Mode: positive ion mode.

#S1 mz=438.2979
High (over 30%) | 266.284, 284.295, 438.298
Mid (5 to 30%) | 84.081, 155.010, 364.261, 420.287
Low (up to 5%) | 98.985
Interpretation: LPE O-16:1, C21H44NO6P, [M+H]+ (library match). Elutes at 6.1 min.
Fragment ions: 438.298: precursor; 420.287: C21H43NO5P+; 364.261: C18H39NO4P+; 284.295: C18H38NO+; 266.284: C18H36N+; 155.010: C3H8O5P+; 98.985: H4O4P+; 84.081: C5H10N+

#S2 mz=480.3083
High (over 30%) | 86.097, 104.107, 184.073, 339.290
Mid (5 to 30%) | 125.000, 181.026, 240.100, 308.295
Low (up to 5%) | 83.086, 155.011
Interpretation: Ion formula C23H47NO7P+; adduct and structure open. Class: Glycerophospholipids. Estimated probability 1.00. Elutes at 6.1 min.
Fragment ions: 339.290: C21H39O3+; 308.295: C20H38NO+; 240.100: C8H19NO5P+; 184.073: C5H15NO4P+; 181.026: C5H10O5P+; 155.011: C3H8O5P+; 125.000: C2H6O4P+; 104.107: C5H14NO+; 86.097: C5H12N+; 83.086: C6H11+

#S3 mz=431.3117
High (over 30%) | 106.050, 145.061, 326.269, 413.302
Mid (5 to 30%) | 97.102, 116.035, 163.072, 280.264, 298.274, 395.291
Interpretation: Ion C22H43N2O6+, likely [M+H]+ of C22H42N2O6; structure open. Class: Carboxylic acids and derivatives. Estimated probability 0.98. Elutes at 6.1 min.
Possible structures for C22H42N2O6 [M+H]+ (probability): N-3-hydroxy-13-methyl-hexadecanoyl glycyl-serine, CC(C)CCCCCCCCCCCC(O)CC(=O)NCC(=O)NC(CO)C(=O)O (0.30); CCCCCCCCCCCCCCC(O)CC(=O)NCC(=O)NC(CO)C(=O)O (in silico) (0.03); CCCC(C)CCCCCCCCCC(O)CC(=O)NCC(=O)NC(CO)C(=O)O (0.03); not listed (0.64)
Fragment ions: 413.302: C22H41N2O5+; 395.291: C22H39N2O4+; 326.269: C19H36NO3+; 298.274: C18H36NO2+; 280.264: C18H34NO+; 163.072: C5H11N2O4+; 145.061: C5H9N2O3+; 116.035: C4H6NO3+; 106.050: C3H8NO3+; 97.102: C7H13+

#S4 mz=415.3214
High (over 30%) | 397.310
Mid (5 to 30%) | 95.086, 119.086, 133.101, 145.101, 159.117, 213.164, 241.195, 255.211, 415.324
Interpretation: Ion formula C27H43O3+; adduct and structure open. Class: Steroids and steroid derivatives. Estimated probability 1.00. Elutes at 6.1 min.
Fragment ions: 415.324: precursor; 397.310: C27H41O2+; 255.211: C19H27+; 241.195: C18H25+; 213.164: C16H21+; 159.117: C12H15+; 145.101: C11H13+; 133.101: C10H13+; 119.086: C9H11+; 95.086: C7H11+

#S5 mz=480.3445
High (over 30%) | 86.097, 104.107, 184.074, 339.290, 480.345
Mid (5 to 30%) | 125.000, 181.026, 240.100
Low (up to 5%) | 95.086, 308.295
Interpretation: Ion C24H51NO6P+, likely [M+H]+ of C24H50NO6P; structure open. Class: Glycerophospholipids. Estimated probability 0.97. Elutes at 6.1 min.
Fragment ions: 480.345: precursor; 339.290: C21H39O3+; 240.100: C8H19NO5P+; 184.074: C5H15NO4P+; 181.026: C5H10O5P+; 125.000: C2H6O4P+; 104.107: C5H14NO+; 86.097: C5H12N+

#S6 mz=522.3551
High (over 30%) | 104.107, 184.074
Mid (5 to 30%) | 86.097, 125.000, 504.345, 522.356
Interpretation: Fragments are those of a lysophosphatidylcholine. Mass fits LPC 18:1, C26H52NO7P, as [M+H]+. Elutes at 6.2 min.
Fragment ions: 522.356: precursor; 504.345: C26H51NO6P+; 184.074: C5H15NO4P+; 125.000: C2H6O4P+; 104.107: C5H14NO+; 86.097: C5H12N+

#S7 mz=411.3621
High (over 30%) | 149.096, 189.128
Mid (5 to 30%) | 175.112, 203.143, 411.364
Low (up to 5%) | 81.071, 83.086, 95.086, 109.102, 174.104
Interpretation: Ion formula C29H47O+; adduct and structure open. Class: Prenol lipids. Estimated probability 0.99. Elutes at 6.2 min.
Fragment ions: 411.364: precursor; 203.143: C14H19O+; 189.128: C13H17O+; 175.112: C12H15O+; 149.096: C10H13O+

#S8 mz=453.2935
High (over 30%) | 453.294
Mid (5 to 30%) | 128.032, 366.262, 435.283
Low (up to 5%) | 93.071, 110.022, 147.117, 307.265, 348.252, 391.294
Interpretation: Ion C22H42N2NaO6+, likely [M+Na]+ of C22H42N2O6; structure open. Class: Carboxylic acids and derivatives. Estimated probability 1.00. Elutes at 6.2 min.
Possible structures for C22H42N2O6 [M+Na]+ (probability): N-3-hydroxy-13-methyl-hexadecanoyl glycyl-serine, CC(C)CCCCCCCCCCCC(O)CC(=O)NCC(=O)NC(CO)C(=O)O (0.44); CCCCCCCCCCCCCCC(O)CC(=O)NCC(=O)NC(CO)C(=O)O (in silico) (0.05); not listed (0.51)
Fragment ions: 453.294: precursor; 435.283: C22H40N2NaO5+; 391.294: C21H40N2NaO3+; 366.262: C19H37NNaO4+; 348.252: C19H35NNaO3+; 307.265: C20H35O2+; 147.117: C11H15+; 128.032: C3H7NNaO3+; 110.022: C3H5NNaO2+; 93.071: C7H9+

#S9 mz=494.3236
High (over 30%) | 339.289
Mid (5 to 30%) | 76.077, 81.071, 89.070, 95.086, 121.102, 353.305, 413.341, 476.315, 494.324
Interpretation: Ion C24H49NO7P+, likely [M+H]+ of C24H48NO7P; structure open. Class: Glycerophospholipids. Estimated probability 0.97. Elutes at 6.2 min.
Possible structures for C24H48NO7P [M+H]+ (probability): CCCCCCCCC=CCCCCCCCC(=O)OCC(O)COP(=O)(O)OCCNC (in silico) (0.14); CCCCCCCCC=CCCCCCCCC(=O)OC(CO)COP(=O)(O)OCCNC (in silico) (0.08); not listed (0.78)
Fragment ions: 494.324: precursor; 476.315: C24H47NO6P+; 353.305: C22H41O3+; 339.289: C21H39O3+; 121.102: C9H13+; 95.086: C7H11+; 81.071: C6H9+; 76.077: C3H10NO+

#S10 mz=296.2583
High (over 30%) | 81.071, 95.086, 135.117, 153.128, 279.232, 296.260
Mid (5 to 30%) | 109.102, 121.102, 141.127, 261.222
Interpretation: Ion formula C18H34NO2+; adduct and structure open. Estimated probability 1.00. Elutes at 6.2 min.
Fragment ions: 296.260: precursor; 279.232: C18H31O2+; 261.222: C18H29O+; 153.128: C10H17O+; 141.127: C9H17O+; 135.117: C10H15+; 121.102: C9H13+; 109.102: C8H13+; 95.086: C7H11+; 81.071: C6H9+

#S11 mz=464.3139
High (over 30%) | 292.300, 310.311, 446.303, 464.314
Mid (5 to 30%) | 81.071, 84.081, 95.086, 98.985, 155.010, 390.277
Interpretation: Ion C23H47NO6P+, likely [M+H]+ of C23H46NO6P; structure open. Class: Glycerophospholipids. Estimated probability 0.96. Elutes at 6.2 min.
Possible structures for C23H46NO6P [M+H]+ (probability): CCCCCC=CCC=CCCCCCCCCNCCOP(=O)(O)OCC(O)CO (in silico) (0.13); not listed (0.87)
Fragment ions: 464.314: precursor; 446.303: C23H45NO5P+; 390.277: C20H41NO4P+; 310.311: C20H40NO+; 292.300: C20H38N+; 155.010: C3H8O5P+; 98.985: H4O4P+; 95.086: C7H11+; 84.081: C5H10N+; 81.071: C6H9+

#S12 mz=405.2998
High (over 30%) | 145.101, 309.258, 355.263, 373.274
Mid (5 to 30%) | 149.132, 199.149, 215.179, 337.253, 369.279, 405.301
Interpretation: C25H40O4, seen as [M+H]+. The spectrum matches methyl (3alpha)-3-hydroxy-12-oxocholan-24-oate, O(C)C(=O)CCC(C)C1CCC2C3CCC4CC(O)CCC4(C)C3CC(=O)C12C (MSI level 2). (Lipids and lipid-like molecules / Steroids and steroid derivatives). Elutes at 6.3 min.
Fragment ions: 405.301: precursor; 373.274: C24H37O3+; 369.279: C25H37O2+; 355.263: C24H35O2+; 337.253: C24H33O+; 309.258: C23H33+; 199.149: C15H19+; 149.132: C11H17+; 145.101: C11H13+

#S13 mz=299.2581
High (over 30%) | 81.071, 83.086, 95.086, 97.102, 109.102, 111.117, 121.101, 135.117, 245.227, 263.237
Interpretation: Ion formula C18H35O3+; adduct and structure open. Estimated probability 1.00. Elutes at 6.3 min.
Fragment ions: 263.237: C18H31O+; 245.227: C18H29+; 135.117: C10H15+; 121.101: C9H13+; 111.117: C8H15+; 109.102: C8H13+; 97.102: C7H13+; 95.086: C7H11+; 83.086: C6H11+; 81.071: C6H9+

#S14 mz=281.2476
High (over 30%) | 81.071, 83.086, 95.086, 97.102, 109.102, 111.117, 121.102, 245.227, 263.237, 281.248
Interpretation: Ion formula C18H33O2+; adduct and structure open. Estimated probability 1.00. Elutes at 6.3 min.
Fragment ions: 281.248: precursor; 263.237: C18H31O+; 245.227: C18H29+; 121.102: C9H13+; 111.117: C8H15+; 109.102: C8H13+; 97.102: C7H13+; 95.086: C7H11+; 83.086: C6H11+; 81.071: C6H9+

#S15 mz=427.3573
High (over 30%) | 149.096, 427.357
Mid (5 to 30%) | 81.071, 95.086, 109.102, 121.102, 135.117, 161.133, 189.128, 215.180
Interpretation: Ion formula C29H47O2+; adduct and structure open. Estimated probability 0.99. Elutes at 6.3 min.
Fragment ions: 427.357: precursor; 215.180: C16H23+; 189.128: C13H17O+; 161.133: C12H17+; 149.096: C10H13O+; 135.117: C10H15+; 121.102: C9H13+; 109.102: C8H13+; 95.086: C7H11+; 81.071: C6H9+

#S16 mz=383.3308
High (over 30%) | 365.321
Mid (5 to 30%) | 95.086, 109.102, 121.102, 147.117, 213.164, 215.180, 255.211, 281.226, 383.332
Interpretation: Ion formula C27H43O+; adduct and structure open. Class: Steroids and steroid derivatives. Estimated probability 1.00. Elutes at 6.3 min.
Fragment ions: 383.332: precursor; 365.321: C27H41+; 281.226: C21H29+; 255.211: C19H27+; 215.180: C16H23+; 213.164: C16H21+; 147.117: C11H15+; 121.102: C9H13+; 109.102: C8H13+; 95.086: C7H11+

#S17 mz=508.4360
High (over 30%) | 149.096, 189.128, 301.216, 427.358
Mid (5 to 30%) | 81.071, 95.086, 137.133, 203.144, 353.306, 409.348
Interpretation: Best ion formula, uncertain: C31H58NO4+. Estimated probability 0.77. Elutes at 6.3 min.
Fragment ions: 427.358: C29H47O2+; 409.348: C29H45O+; 353.306: C22H41O3+; 203.144: C14H19O+; 189.128: C13H17O+; 149.096: C10H13O+; 137.133: C10H17+; 95.086: C7H11+; 81.071: C6H9+

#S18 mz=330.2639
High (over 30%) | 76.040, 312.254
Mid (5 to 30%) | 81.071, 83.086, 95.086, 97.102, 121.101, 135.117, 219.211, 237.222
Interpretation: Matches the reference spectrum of 3-hydroxyhexadecanoyl glycine. Formula C18H35NO4, ion [M+H]+, structure CCCCCCCCCCCCCC(O)CC(=O)NCC(=O)O. Branching and double-bond position are not determined by this spectrum. Compound class: Carboxylic acids and derivatives. Elutes at 6.3 min.
Fragment ions: 312.254: C18H34NO3+; 237.222: C16H29O+; 219.211: C16H27+; 135.117: C10H15+; 121.101: C9H13+; 97.102: C7H13+; 95.086: C7H11+; 83.086: C6H11+; 81.071: C6H9+; 76.040: C2H6NO2+

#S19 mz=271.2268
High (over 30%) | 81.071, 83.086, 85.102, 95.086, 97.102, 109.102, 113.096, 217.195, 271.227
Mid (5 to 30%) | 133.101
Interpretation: Ion C16H31O3+, likely [M+H]+ of C16H30O3; structure open. Estimated probability 0.90. Elutes at 6.3 min.
Fragment ions: 271.227: precursor; 217.195: C16H25+; 133.101: C10H13+; 113.096: C7H13O+; 109.102: C8H13+; 97.102: C7H13+; 95.086: C7H11+; 85.102: C6H13+; 83.086: C6H11+; 81.071: C6H9+

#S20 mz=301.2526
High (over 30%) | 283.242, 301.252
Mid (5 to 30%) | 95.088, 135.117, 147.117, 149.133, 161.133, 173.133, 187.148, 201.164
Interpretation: Ion formula C21H33O+; adduct and structure open. Class: Steroids and steroid derivatives. Estimated probability 1.00. Elutes at 6.3 min.
Fragment ions: 301.252: precursor; 283.242: C21H31+; 201.164: C15H21+; 187.148: C14H19+; 173.133: C13H17+; 161.133: C12H17+; 149.133: C11H17+; 147.117: C11H15+; 135.117: C10H15+

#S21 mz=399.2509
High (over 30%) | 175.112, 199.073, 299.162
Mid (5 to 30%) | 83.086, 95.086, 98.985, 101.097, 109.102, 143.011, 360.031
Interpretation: Level 3: C18H39O7P | [M+H]+ | Tri(butoxyethyl)phosphate or isomer | CCCCOCCOP(=O)(OCCOCCCC)OCCOCCCC. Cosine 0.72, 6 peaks. Elutes at 6.4 min.
Fragment ions: 299.162: C12H28O6P+; 199.073: C6H16O5P+; 143.011: C2H8O5P+; 101.097: C6H13O+; 98.985: H4O4P+; 83.086: C6H11+

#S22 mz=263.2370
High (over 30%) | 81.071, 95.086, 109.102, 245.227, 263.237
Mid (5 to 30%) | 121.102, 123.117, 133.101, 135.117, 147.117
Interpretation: Ion formula C18H31O+; adduct and structure open. Estimated probability 1.00. Elutes at 6.4 min.
Fragment ions: 263.237: precursor; 245.227: C18H29+; 147.117: C11H15+; 135.117: C10H15+; 133.101: C10H13+; 123.117: C9H15+; 121.102: C9H13+; 109.102: C8H13+; 95.086: C7H11+; 81.071: C6H9+

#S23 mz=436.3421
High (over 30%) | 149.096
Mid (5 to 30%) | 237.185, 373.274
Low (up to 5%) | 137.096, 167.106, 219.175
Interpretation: Ion formula C26H46NO4+; adduct and structure open. Estimated probability 0.99. Elutes at 6.4 min.
Fragment ions: 373.274: C24H37O3+; 237.185: C15H25O2+; 167.106: C10H15O2+; 149.096: C10H13O+

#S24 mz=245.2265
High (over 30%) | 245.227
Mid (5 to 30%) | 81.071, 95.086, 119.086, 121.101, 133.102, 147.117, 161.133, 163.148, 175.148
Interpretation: Ion formula C18H29+; adduct and structure open. Estimated probability 1.00. Elutes at 6.4 min.
Fragment ions: 245.227: precursor; 175.148: C13H19+; 163.148: C12H19+; 161.133: C12H17+; 147.117: C11H15+; 133.102: C10H13+; 121.101: C9H13+; 119.086: C9H11+; 95.086: C7H11+; 81.071: C6H9+

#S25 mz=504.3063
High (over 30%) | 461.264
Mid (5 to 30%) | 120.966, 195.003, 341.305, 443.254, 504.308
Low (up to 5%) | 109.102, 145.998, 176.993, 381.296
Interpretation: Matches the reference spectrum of LPE 18:0: C23H48NO7P, ion [M+Na]+. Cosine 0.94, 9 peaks. Elutes at 6.4 min.
Fragment ions: 504.308: precursor; 461.264: C21H43NaO7P+; 443.254: C21H41NaO6P+; 341.305: C21H41O3+; 195.003: C3H9NaO6P+; 176.993: C3H7NaO5P+; 145.998: C2H6NNaO3P+

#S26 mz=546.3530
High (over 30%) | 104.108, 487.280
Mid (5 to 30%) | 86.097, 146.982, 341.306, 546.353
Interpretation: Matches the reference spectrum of LPC 18:0: C26H54NO7P, ion [M+Na]+. The spectrum gives chain length, not branching or attachment site. (lysophosphatidylcholine). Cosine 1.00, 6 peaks. Elutes at 6.4 min.
Fragment ions: 546.353: precursor; 487.280: C23H45NaO7P+; 341.306: C21H41O3+; 146.982: C2H5NaO4P+; 104.108: C5H14NO+; 86.097: C5H12N+

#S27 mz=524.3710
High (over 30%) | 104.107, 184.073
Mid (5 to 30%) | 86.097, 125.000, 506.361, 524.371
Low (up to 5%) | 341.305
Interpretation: Fragments are those of a lysophosphatidylcholine. Mass fits LPC 18:0, C26H54NO7P, as [M+H]+. Elutes at 6.5 min.
Fragment ions: 524.371: precursor; 506.361: C26H53NO6P+; 184.073: C5H15NO4P+; 125.000: C2H6O4P+; 104.107: C5H14NO+; 86.097: C5H12N+

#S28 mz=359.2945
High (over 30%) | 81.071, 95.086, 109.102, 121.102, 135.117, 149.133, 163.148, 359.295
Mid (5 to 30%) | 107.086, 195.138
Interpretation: Ion formula C24H39O2+; adduct and structure open. Estimated probability 1.00. Elutes at 6.5 min.
Fragment ions: 359.295: precursor; 195.138: C12H19O2+; 163.148: C12H19+; 149.133: C11H17+; 135.117: C10H15+; 121.102: C9H13+; 109.102: C8H13+; 107.086: C8H11+; 95.086: C7H11+; 81.071: C6H9+

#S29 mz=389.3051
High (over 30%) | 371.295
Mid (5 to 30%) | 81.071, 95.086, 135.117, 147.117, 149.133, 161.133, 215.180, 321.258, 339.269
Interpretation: Ion formula C25H41O3+; adduct and structure open. Class: Steroids and steroid derivatives. Estimated probability 1.00. Elutes at 6.5 min.
Possible structures for C25H42O4 [M+H-H2O]+ (probability): Methyl Deoxycholate, COC(=O)CCC(C)C1CCC2C3CCC4CC(O)CCC4(C)C3CC(O)C12C (0.23); COC1CCC2(C)C(CCC3C2CC(O)C2(C)C(C(C)CCC(=O)O)CCC32)C1 (0.03); not listed (0.74)
Fragment ions: 371.295: C25H39O2+; 339.269: C24H35O+; 321.258: C24H33+; 215.180: C16H23+; 161.133: C12H17+; 149.133: C11H17+; 147.117: C11H15+; 135.117: C10H15+; 95.086: C7H11+; 81.071: C6H9+

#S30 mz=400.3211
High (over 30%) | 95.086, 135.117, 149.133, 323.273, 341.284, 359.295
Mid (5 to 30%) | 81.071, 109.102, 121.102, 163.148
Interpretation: Ion formula C26H42NO2+; adduct and structure open. Estimated probability 0.97. Elutes at 6.5 min.
Fragment ions: 359.295: C24H39O2+; 341.284: C24H37O+; 323.273: C24H35+; 163.148: C12H19+; 149.133: C11H17+; 135.117: C10H15+; 121.102: C9H13+; 109.102: C8H13+; 95.086: C7H11+; 81.071: C6H9+

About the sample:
Organism or sample type: Mus musculus
Acquired on: Q Exactive
Material: feces
Treatment: normal diet (control)
Health: healthy
Diet phase: returned to normal diet
Extract: methanol-water (4:1)
Time: day 12
Method: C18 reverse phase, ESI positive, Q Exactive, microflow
Title: 09182020 Mouse diet study microflow
Tags: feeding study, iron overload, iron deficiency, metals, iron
